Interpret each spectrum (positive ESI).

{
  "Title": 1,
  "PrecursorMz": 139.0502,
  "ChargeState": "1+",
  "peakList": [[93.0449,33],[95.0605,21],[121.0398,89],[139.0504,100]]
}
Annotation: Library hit: Urocanic acid; C6H6N2O2; [M+H]+; O=C(O)C=Cc1cnc[nH]1. Compound class: Organoheterocyclic compounds > Azoles. tR 130 s.
Annotated peaks: m/z 93.0449 C5H5N2+ loss of CH2O2; m/z 95.0605 C5H7N2+ loss of CO2; m/z 121.0398 C6H5N2O+ loss of H2O; m/z 139.0504 C6H7N2O2+ (precursor)

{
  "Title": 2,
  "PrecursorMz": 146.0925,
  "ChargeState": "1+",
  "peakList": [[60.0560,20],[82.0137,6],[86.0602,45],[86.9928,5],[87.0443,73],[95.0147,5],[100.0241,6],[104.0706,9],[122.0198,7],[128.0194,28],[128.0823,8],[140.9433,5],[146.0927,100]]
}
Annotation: C5H12N3O2+; most likely C5H11N3O2 as [M+H]+. No structure assigned. Estimated probability 0.97. tR 133 s.
Possible structures for C5H11N3O2 [M+H]+ (probability): 4-guanidinobutanoic acid, NC(N)=NCCCC(=O)O, p=0.27; 4-(hydrazinylmethylideneamino)butanoic acid, NN=CNCCCC(=O)O, p=0.21; none of these, p=0.52
Annotated peaks: m/z 86.0602 C4H8NO+ loss of CH4N2O; m/z 87.0443 C4H7O2+ loss of CH5N3; m/z 104.0706 C4H10NO2+ loss of CH2N2; m/z 128.0823 C5H10N3O+ loss of H2O; m/z 146.0927 C5H12N3O2+ (precursor)

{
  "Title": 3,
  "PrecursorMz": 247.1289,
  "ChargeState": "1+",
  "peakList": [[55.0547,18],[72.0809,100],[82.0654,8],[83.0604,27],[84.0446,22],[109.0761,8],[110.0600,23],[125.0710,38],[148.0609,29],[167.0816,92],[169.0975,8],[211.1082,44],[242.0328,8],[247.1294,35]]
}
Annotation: C10H19N2O5+; most likely C10H18N2O5 as [M+H]+. No structure assigned. Likely class: Carboxylic acids and derivatives. Estimated probability 0.97. tR 134 s.
Annotated peaks: m/z 55.0547 C4H7+ loss of C6H12N2O5; m/z 72.0809 C4H10N+ loss of C6H9NO5; m/z 82.0654 C5H8N+ loss of C5H11NO5; m/z 83.0604 C4H7N2+ loss of C6H12O5; m/z 84.0446 C4H6NO+ loss of C6H13NO4; m/z 109.0761 C6H9N2+ loss of C4H10O5; m/z 110.0600 C6H8NO+ loss of C4H11NO4; m/z 125.0710 C6H9N2O+ loss of C4H10O4; m/z 148.0609 C5H10NO4+ loss of C5H9NO; m/z 167.0816 C8H11N2O2+ loss of C2H8O3; m/z 169.0975 C8H13N2O2+ loss of C2H6O3; m/z 211.1082 C10H15N2O3+ loss of 2 H2O; m/z 247.1294 C10H19N2O5+ (precursor)

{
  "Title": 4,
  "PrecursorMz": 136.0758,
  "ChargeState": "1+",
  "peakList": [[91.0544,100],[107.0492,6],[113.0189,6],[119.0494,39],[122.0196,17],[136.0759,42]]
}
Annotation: The ion is C8H10NO+. Possibly formed in the source. Estimated probability 1.00. tR 167 s.
Annotated peaks: m/z 91.0544 C7H7+ loss of CH3NO; m/z 107.0492 C7H7O+ loss of CH3N; m/z 119.0494 C8H7O+ loss of NH3; m/z 136.0759 C8H10NO+ (precursor)

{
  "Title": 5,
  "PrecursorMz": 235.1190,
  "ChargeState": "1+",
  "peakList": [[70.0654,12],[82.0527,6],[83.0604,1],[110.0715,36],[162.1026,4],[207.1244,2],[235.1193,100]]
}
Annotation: Cyclo(his-pro), C11H14N4O2, [M+H]+, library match (level 2). SMILES O=C1NC(Cc2cnc[nH]2)C(=O)N2CCCC12. Belongs to Organic acids and derivatives / Carboxylic acids and derivatives. tR 168 s.
Annotated peaks: m/z 70.0654 C4H8N+ loss of C7H7N3O2; m/z 83.0604 C4H7N2+ loss of C7H8N2O2; m/z 110.0715 C5H8N3+ loss of C6H7NO2; m/z 162.1026 C9H12N3+ loss of C2H3NO2; m/z 207.1244 C10H15N4O+ loss of CO; m/z 235.1193 C11H15N4O2+ (precursor)

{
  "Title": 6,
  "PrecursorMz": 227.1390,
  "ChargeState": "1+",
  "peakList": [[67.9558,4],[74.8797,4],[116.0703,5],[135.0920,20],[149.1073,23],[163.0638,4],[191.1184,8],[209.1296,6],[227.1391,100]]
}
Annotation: The ion is C11H19N2O3+. Estimated probability 0.98. tR 172 s.
Possible structures for C11H18N2O3 [M+H]+ (probability): Cc1nc(C)c(CC(O)C(O)CO)nc1C (in silico), p=0.13; none of these, p=0.87
Annotated peaks: m/z 116.0703 C5H10NO2+ loss of C6H9NO; m/z 135.0920 C8H11N2+ loss of C3H8O3; m/z 149.1073 C9H13N2+ loss of C2H6O3; m/z 163.0638 C9H9NO2+•; m/z 191.1184 C11H15N2O+ loss of 2 H2O; m/z 209.1296 C11H17N2O2+ loss of H2O; m/z 227.1391 C11H19N2O3+ (precursor)

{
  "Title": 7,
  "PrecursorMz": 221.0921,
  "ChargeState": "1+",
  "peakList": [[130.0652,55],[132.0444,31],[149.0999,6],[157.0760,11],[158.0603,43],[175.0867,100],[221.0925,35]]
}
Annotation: C11H13N2O3+; most likely C11H12N2O3 as [M+H]+. No structure assigned. Likely class: Indoles and derivatives. Estimated probability 0.96. tR 178 s.
Possible structures for C11H12N2O3 [M+H]+ (probability): Oxindolylalanine, NC(CC1C(=O)Nc2ccccc21)C(=O)O, p=0.38; O=C(O)C1CC2c3ccccc3NOC2N1, p=0.04; 2-(3-amino-2-oxo-3,4-dihydro-1H-quinolin-4-yl)acetic acid, NC1C(=O)Nc2ccccc2C1CC(=O)O, p=0.04; O=C(O)C1CC2(O)c3ccccc3NC2N1, p=0.03; none of these, p=0.51
Annotated peaks: m/z 130.0652 C9H8N+ loss of C2H5NO3; m/z 132.0444 C8H6NO+ loss of C3H7NO2; m/z 157.0760 C10H9N2+ loss of CH2O2 + H2O; m/z 158.0603 C10H8NO+ loss of CH5NO2; m/z 175.0867 C10H11N2O+ loss of CH2O2; m/z 221.0925 C11H13N2O3+ (precursor)

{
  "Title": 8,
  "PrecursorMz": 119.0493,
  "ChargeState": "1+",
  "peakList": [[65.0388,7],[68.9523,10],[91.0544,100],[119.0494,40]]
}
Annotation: The ion is C8H7O+. Possibly formed in the source. Estimated probability 0.99. tR 180 s.
Annotated peaks: m/z 65.0388 C5H5+ loss of C3H2O; m/z 91.0544 C7H7+ loss of CO; m/z 119.0494 C8H7O+ (precursor)

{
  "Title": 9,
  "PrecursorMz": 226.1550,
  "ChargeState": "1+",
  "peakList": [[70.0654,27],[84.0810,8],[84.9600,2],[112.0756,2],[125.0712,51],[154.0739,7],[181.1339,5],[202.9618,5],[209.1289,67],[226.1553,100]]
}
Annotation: C11H20N3O2+; most likely C11H19N3O2 as [M+H]+. No structure assigned. Likely class: Carboxylic acids and derivatives. Estimated probability 0.82. tR 203 s.
Possible structures for C11H19N3O2 [M+H]+ (probability): NCCCCC1NC(=O)C2CCCN2C1=O, p=0.30; none of these, p=0.70
Annotated peaks: m/z 70.0654 C4H8N+ loss of C7H12N2O2; m/z 84.0810 C5H10N+ loss of C6H10N2O2; m/z 125.0712 C6H9N2O+ loss of C5H11NO; m/z 154.0739 C7H10N2O2+•; m/z 181.1339 C10H17N2O+ loss of CH3NO; m/z 209.1289 C11H17N2O2+ loss of NH3; m/z 226.1553 C11H20N3O2+ (precursor)

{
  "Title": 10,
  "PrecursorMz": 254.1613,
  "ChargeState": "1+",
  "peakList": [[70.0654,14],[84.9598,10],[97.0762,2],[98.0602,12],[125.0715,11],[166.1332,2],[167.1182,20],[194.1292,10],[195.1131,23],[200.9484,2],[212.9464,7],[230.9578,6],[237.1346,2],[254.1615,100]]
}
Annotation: The ion is C11H20N5O2+. Likely class: Carboxylic acids and derivatives. Estimated probability 1.00. tR 205 s.
Annotated peaks: m/z 70.0654 C4H8N+ loss of C7H12N4O2; m/z 97.0762 C5H9N2+ loss of C6H11N3O2; m/z 98.0602 C5H8NO+ loss of C6H12N4O; m/z 125.0715 C6H9N2O+ loss of C5H11N3O; m/z 166.1332 C9H16N3+ loss of C2H4N2O2; m/z 167.1182 C9H15N2O+ loss of C2H5N3O; m/z 194.1292 C10H16N3O+ loss of CH4N2O; m/z 195.1131 C10H15N2O2+ loss of CH5N3; m/z 237.1346 C11H17N4O2+ loss of NH3; m/z 254.1615 C11H20N5O2+ (precursor)

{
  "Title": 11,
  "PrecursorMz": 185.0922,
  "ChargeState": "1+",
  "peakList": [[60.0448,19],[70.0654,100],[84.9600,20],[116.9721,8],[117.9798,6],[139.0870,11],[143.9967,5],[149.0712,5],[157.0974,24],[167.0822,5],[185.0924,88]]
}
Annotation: The ion is C8H13N2O3+. Estimated probability 1.00. tR 217 s.
Possible structures for C8H12N2O3 [M+H]+ (probability): O=C1NC(CO)C(=O)N2CCCC12, p=0.16; none of these, p=0.84
Annotated peaks: m/z 60.0448 C2H6NO+ loss of C6H7NO2; m/z 70.0654 C4H8N+ loss of C4H5NO3; m/z 139.0870 C7H11N2O+ loss of CH2O2; m/z 149.0712 C8H9N2O+ loss of 2 H2O; m/z 157.0974 C7H13N2O2+ loss of CO; m/z 167.0822 C8H11N2O2+ loss of H2O; m/z 185.0924 C8H13N2O3+ (precursor)

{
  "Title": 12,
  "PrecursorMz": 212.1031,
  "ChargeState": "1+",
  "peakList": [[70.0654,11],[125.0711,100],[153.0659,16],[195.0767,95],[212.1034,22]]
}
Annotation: C9H14N3O3+; most likely C9H13N3O3 as [M+H]+. No structure assigned. Likely class: Carboxylic acids and derivatives. Estimated probability 0.97. tR 221 s.
Possible structures for C9H13N3O3 [M+H]+ (probability): NC(=O)CC1NC(=O)C2CCCN2C1=O (in silico), p=0.12; none of these, p=0.88
Annotated peaks: m/z 70.0654 C4H8N+ loss of C5H6N2O3; m/z 125.0711 C6H9N2O+ loss of C3H5NO2; m/z 153.0659 C7H9N2O2+ loss of C2H5NO; m/z 195.0767 C9H11N2O3+ loss of NH3; m/z 212.1034 C9H14N3O3+ (precursor)

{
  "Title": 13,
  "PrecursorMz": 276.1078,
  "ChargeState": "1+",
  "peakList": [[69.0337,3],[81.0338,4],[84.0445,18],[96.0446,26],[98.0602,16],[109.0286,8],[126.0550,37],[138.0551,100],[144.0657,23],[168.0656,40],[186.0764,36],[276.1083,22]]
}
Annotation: The ion is C11H18NO7+. Likely class: Organooxygen compounds. Estimated probability 1.00. tR 230 s.
Annotated peaks: m/z 84.0445 C4H6NO+ loss of C7H12O6; m/z 96.0446 C5H6NO+ loss of C6H12O6; m/z 98.0602 C5H8NO+ loss of C6H10O6; m/z 109.0286 C6H5O2+ loss of C5H13NO5; m/z 126.0550 C6H8NO2+ loss of C5H10O5; m/z 138.0551 C7H8NO2+ loss of C4H10O5; m/z 144.0657 C6H10NO3+ loss of C5H8O4; m/z 168.0656 C8H10NO3+ loss of C3H8O4; m/z 186.0764 C8H12NO4+ loss of C3H6O3; m/z 276.1083 C11H18NO7+ (precursor)

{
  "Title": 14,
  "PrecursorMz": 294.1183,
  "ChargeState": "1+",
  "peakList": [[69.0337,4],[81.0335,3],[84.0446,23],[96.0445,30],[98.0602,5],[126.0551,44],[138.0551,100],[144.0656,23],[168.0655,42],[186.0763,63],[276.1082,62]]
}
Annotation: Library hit: N-Acetylmuramic Acid; C11H19NO8; [M+H]+; CC(O)=NC1C(O)OC(CO)C(O)C1OC(C)C(=O)O. Belongs to Organooxygen compounds. tR 234 s.
Annotated peaks: m/z 81.0335 C5H5O+; m/z 84.0446 C4H6NO+; m/z 96.0445 C5H6NO+ loss of C6H14O7; m/z 98.0602 C5H8NO+ loss of C6H12O7; m/z 126.0551 C6H8NO2+ loss of C5H12O6; m/z 138.0551 C7H8NO2+ loss of C4H12O6; m/z 144.0656 C6H10NO3+ loss of C5H10O5; m/z 168.0655 C8H10NO3+ loss of C3H10O5; m/z 186.0763 C8H12NO4+ loss of C3H8O4; m/z 276.1082 C11H18NO7+ loss of H2O

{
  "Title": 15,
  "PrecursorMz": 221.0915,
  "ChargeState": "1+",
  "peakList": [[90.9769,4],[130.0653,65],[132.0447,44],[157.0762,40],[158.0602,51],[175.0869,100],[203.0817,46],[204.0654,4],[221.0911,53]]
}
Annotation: C11H13N2O3+; most likely C11H12N2O3 as [M+H]+. No structure assigned. Likely class: Indoles and derivatives. Estimated probability 0.95. tR 243 s.
Possible structures for C11H12N2O3 [M+H]+ (probability): Oxindolylalanine, NC(CC1C(=O)Nc2ccccc21)C(=O)O, p=0.37; O=C(O)C1CC2c3ccccc3NOC2N1, p=0.04; 2-(3-amino-2-oxo-3,4-dihydro-1H-quinolin-4-yl)acetic acid, NC1C(=O)Nc2ccccc2C1CC(=O)O, p=0.04; O=C(O)C1CC2(O)c3ccccc3NC2N1, p=0.03; none of these, p=0.52
Annotated peaks: m/z 130.0653 C9H8N+ loss of C2H5NO3; m/z 132.0447 C8H6NO+ loss of C3H7NO2; m/z 157.0762 C10H9N2+ loss of CH2O2 + H2O; m/z 158.0602 C10H8NO+ loss of CH5NO2; m/z 175.0869 C10H11N2O+ loss of CH2O2; m/z 203.0817 C11H11N2O2+ loss of H2O; m/z 221.0911 C11H13N2O3+ (precursor)

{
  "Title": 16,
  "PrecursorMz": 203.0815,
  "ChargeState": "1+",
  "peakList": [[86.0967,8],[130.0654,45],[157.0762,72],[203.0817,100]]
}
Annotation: The ion is C11H11N2O2+. Estimated probability 1.00. tR 245 s.
Possible structures for C11H10N2O2 [M+H]+ (probability): Imino-tryptophan, N=C(Cc1c[nH]c2ccccc12)C(=O)O, p=0.11; none of these, p=0.89
Annotated peaks: m/z 130.0654 C9H8N+ loss of C2H3NO2; m/z 157.0762 C10H9N2+ loss of CH2O2; m/z 203.0817 C11H11N2O2+ (precursor)

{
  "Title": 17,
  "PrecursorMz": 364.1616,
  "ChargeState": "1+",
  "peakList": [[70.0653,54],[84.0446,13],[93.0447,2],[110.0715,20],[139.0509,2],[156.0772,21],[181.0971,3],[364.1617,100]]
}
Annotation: C16H22N5O5+; most likely C16H21N5O5 as [M+H]+. No structure assigned. Likely class: Polypeptides. Estimated probability 0.92. tR 257 s.
Possible structures (probability): O=C1CCC(C(=O)N2CCCC2C(=O)NC(Cc2cnc[nH]2)C(=O)O)N1 as [M+H]+ (in silico), p=0.17; NC(CCC(=O)O)C(=O)N1CCCC1C(=O)NC(Cc1cnc[nH]1)C(=O)O as [M+H-H2O]+, p=0.08; O=C1CCC(C(=O)NC(CC2C=NC=N2)C(=O)N2CCCC2C(=O)O)N1 as [M+H]+, p=0.03; none of these, p=0.72
Annotated peaks: m/z 70.0653 C4H8N+; m/z 84.0446 C4H6NO+; m/z 110.0715 C5H8N3+; m/z 156.0772 C6H10N3O2+; m/z 181.0971 C9H13N2O2+ loss of C7H9N3O3; m/z 364.1617 C16H22N5O5+ (precursor)

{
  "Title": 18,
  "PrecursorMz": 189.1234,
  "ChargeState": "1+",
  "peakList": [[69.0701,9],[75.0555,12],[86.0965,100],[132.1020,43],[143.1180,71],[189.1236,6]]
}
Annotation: C8H17N2O3+; most likely C8H16N2O3 as [M+H]+. No structure assigned. Likely class: Carboxylic acids and derivatives. Estimated probability 0.98. tR 299 s.
Possible structures for C8H16N2O3 [M+H]+ (probability): Gly-Ile, CCC(C)C(NC(=O)CN)C(=O)O, p=0.16; Gly-Leu, CC(C)CC(NC(=O)CN)C(=O)O, p=0.12; none of these, p=0.72
Annotated peaks: m/z 69.0701 C5H9+ loss of C3H8N2O3; m/z 75.0555 C2H7N2O+ loss of C6H10O2; m/z 86.0965 C5H12N+ loss of C3H5NO3; m/z 132.1020 C6H14NO2+ loss of C2H3NO; m/z 143.1180 C7H15N2O+ loss of CH2O2; m/z 189.1236 C8H17N2O3+ (precursor)

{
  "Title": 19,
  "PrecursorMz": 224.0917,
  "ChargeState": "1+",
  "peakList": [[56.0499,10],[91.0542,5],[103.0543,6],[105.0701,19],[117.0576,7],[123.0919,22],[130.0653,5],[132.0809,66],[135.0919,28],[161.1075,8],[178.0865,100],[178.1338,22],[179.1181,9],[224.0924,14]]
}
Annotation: C11H14NO4+; most likely C11H13NO4 as [M+H]+. No structure assigned. Likely class: Carboxylic acids and derivatives. Estimated probability 0.94. tR 301 s.
Possible structures for C11H13NO4 [M+H]+ (probability): 2-(carboxymethylamino)-3-phenylpropanoic acid, O=C(O)CNC(Cc1ccccc1)C(=O)O, p=0.49; none of these, p=0.51
Annotated peaks: m/z 56.0499 C3H6N+ loss of C8H8O4; m/z 91.0542 C7H7+ loss of C4H7NO4; m/z 103.0543 C8H7+ loss of C3H7NO4; m/z 105.0701 C8H9+ loss of C3H5NO4; m/z 130.0653 C9H8N+ loss of C2H6O4; m/z 132.0809 C9H10N+ loss of C2H4O4; m/z 178.0865 C10H12NO2+ loss of CH2O2; m/z 224.0924 C11H14NO4+ (precursor)

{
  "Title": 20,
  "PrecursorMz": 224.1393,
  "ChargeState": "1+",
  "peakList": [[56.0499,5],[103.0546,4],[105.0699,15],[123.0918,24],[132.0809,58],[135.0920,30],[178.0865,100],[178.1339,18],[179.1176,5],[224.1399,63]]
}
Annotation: C11H18N3O2+; most likely C11H17N3O2 as [M+H]+. No structure assigned. Likely class: Carboxylic acids and derivatives. Estimated probability 0.88. tR 301 s.
Annotated peaks: m/z 56.0499 C3H6N+ loss of C8H12N2O2; m/z 105.0699 C8H9+ loss of C3H9N3O2; m/z 123.0918 C7H11N2+ loss of C4H7NO2; m/z 132.0809 C9H10N+ loss of C2H8N2O2; m/z 135.0920 C8H11N2+ loss of C3H7NO2; m/z 178.0865 C10H12NO2+ loss of CH6N2; m/z 178.1339 C10H16N3+ loss of CH2O2; m/z 179.1176 C10H15N2O+ loss of CH3NO; m/z 224.1399 C11H18N3O2+ (precursor)

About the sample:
Organism or sample type: Camellia sinensis
Acquired on: Thermo Q-Exactive Focus
Material: dark tea leaves
Data set: 20211130 LC-MS dataFiles ChineseDarkTeas Fungi
Repository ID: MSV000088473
